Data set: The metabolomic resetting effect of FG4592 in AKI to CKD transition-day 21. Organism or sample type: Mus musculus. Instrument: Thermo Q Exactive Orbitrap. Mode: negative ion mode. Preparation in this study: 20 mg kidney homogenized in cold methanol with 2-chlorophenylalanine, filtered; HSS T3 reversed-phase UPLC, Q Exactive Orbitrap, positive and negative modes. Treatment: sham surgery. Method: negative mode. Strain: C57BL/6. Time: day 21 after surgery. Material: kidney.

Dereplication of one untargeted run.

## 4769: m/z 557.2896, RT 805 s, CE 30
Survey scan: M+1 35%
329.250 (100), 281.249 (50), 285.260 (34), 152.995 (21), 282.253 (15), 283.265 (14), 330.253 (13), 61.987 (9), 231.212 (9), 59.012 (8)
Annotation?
Lipid: LPG 22:5 (C28H47O9P, [M-H]-).
Assigned peaks: 59.012 = C2H3O2- | 152.995 = C3H6O5P-

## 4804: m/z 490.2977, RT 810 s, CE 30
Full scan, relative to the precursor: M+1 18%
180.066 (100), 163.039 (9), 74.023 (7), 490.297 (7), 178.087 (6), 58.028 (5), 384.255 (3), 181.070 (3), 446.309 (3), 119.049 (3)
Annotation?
Likely formula C31H41NO4 ([M-H]-, ion C31H40NO4-). (p = 0.99).
Assigned peaks: 58.028 = C2H4NO- | 74.023 = C2H4NO2- | 163.039 = C9H7O3- | 178.087 = C10H12NO2- | 180.066 = C9H10NO3- | 490.297 = C31H40NO4- precursor

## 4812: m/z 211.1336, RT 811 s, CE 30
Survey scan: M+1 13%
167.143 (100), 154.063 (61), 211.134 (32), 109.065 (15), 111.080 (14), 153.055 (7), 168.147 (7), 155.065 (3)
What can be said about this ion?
Likely formula C12H20O3 ([M-H]-, ion C12H19O3-). (p = 0.99).
Chance of each structure for C12H20O3 [M-H]-: 2-tert-butyl-5,5-dimethyl-4-oxohex-2-enoic acid, CC(C)(C)C(=O)C=C(C(=O)O)C(C)(C)C: 0.06 | 3,3-bis(2-methylpropyl)oxolane-2,5-dione, CC(C)CC1(CC(C)C)CC(=O)OC1=O: 0.06 | 3,5-ditert-butyl-5-hydroxyfuran-2-one, CC(C)(C)C1=CC(O)(C(C)(C)C)OC1=O: 0.06 | 3,4-ditert-butyloxolane-2,5-dione, CC(C)(C)C1C(=O)OC(=O)C1C(C)(C)C: 0.03 | not listed: 0.79
Assigned peaks: 109.065 = C7H9O- | 111.080 = C7H11O- | 153.055 = C8H9O3- | 167.143 = C11H19O- | 211.134 = C12H19O3- precursor

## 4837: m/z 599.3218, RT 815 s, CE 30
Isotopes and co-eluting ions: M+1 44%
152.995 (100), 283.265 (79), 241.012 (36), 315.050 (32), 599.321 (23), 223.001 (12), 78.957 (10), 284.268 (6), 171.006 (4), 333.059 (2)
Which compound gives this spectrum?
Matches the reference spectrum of LPI 18:0: C27H53O12P, ion [M-H]-. The spectrum gives chain length, not branching or attachment site.
Assigned peaks: 78.957 = O3P- | 152.995 = C3H6O5P- | 333.059 = C9H18O11P- | 599.321 = C27H52O12P- precursor

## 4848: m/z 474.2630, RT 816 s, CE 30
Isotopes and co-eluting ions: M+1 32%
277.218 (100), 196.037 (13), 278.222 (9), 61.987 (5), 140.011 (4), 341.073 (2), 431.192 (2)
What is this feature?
Level 3: LPE 18:3 | C23H42NO7P | [M-H]-.
Assigned peaks: 140.011 = C2H7NO4P-

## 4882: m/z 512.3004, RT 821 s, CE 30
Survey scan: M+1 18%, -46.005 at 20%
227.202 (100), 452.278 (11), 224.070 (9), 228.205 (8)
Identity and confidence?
Fragments are those of a lysophosphatidylcholine. Mass fits LPC 14:0, C22H46NO7P, as [M+HCOO]-.
Assigned peaks: 227.202 = C14H27O2- | 452.278 = C21H43NO7P-

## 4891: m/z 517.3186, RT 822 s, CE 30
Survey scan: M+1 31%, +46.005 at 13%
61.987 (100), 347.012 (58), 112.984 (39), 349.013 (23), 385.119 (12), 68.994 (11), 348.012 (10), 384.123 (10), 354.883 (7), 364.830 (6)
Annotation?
Unknown.

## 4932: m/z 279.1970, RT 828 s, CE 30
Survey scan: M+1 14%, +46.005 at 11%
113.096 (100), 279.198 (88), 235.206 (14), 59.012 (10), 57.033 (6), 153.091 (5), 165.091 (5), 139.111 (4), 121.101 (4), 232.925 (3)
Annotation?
Level 3: related to FA 18:3;O, with -CH2 (-14.0157 Da). That gives C17H28O3 ([M-H]-). Probably one CH2 fewer (demethylated form or lower homolog); the site is not known. Treat the relationship as a lead only.
Assigned peaks: 57.033 = C3H5O- | 59.012 = C2H3O2- | 113.096 = C7H13O- | 121.101 = C9H13- | 139.111 = C9H15O- | 153.091 = C9H13O2- | 165.091 = C10H13O2- | 235.206 = C16H27O-

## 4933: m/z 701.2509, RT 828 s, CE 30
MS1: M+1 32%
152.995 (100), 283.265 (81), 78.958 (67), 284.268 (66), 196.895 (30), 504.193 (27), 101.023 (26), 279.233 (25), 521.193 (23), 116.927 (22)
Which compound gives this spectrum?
Unassigned.

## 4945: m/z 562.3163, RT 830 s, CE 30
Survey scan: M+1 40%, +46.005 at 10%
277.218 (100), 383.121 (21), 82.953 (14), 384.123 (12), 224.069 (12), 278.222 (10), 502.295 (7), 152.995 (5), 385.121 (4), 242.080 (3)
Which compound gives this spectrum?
Level 3: LPC 18:3 | C26H48NO7P | [M+HCOO]-. The chain is known only by its carbons and double bonds.
Assigned peaks: 152.995 = C3H6O5P-

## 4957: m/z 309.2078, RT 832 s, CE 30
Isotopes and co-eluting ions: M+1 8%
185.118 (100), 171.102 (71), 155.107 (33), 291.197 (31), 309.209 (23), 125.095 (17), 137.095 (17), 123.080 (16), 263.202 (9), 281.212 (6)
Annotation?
Composition C18H29O4-; not identified further. (p = 1.00).
Assigned peaks: 123.080 = C8H11O- | 125.095 = C8H13O- | 137.095 = C9H13O- | 155.107 = C9H15O2- | 171.102 = C9H15O3- | 185.118 = C10H17O3- | 263.202 = C17H27O2- | 281.212 = C17H29O3- | 291.197 = C18H27O3-

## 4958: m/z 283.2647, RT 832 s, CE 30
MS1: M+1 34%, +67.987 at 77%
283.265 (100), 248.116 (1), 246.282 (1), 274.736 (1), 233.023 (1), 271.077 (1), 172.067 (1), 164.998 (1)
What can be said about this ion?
Unknown.

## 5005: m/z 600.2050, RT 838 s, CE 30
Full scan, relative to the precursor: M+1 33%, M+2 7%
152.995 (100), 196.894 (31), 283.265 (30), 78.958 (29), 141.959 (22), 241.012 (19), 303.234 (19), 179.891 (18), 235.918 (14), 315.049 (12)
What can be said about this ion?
No annotation.

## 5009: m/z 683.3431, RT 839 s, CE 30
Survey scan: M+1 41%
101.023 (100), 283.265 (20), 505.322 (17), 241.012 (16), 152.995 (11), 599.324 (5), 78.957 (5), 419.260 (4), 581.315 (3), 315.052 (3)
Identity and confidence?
No confident match or formula.

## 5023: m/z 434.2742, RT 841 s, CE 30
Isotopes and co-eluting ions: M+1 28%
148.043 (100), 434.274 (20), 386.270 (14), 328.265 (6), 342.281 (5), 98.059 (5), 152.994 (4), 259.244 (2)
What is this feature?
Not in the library, but it fragments like Met-CDCA (CSCCC(NC(=O)CCC(C)C1CCC2C3C(O)CC4CC(O)CCC4(C)C3CCC12C)C(=O)O) offset by -88.0524 = -C4H8O2. So [M-H]- of C25H41NO3S. The formula is firmer than the structure.
Assigned peaks: 148.043 = C5H10NO2S- | 434.274 = C25H40NO3S- precursor
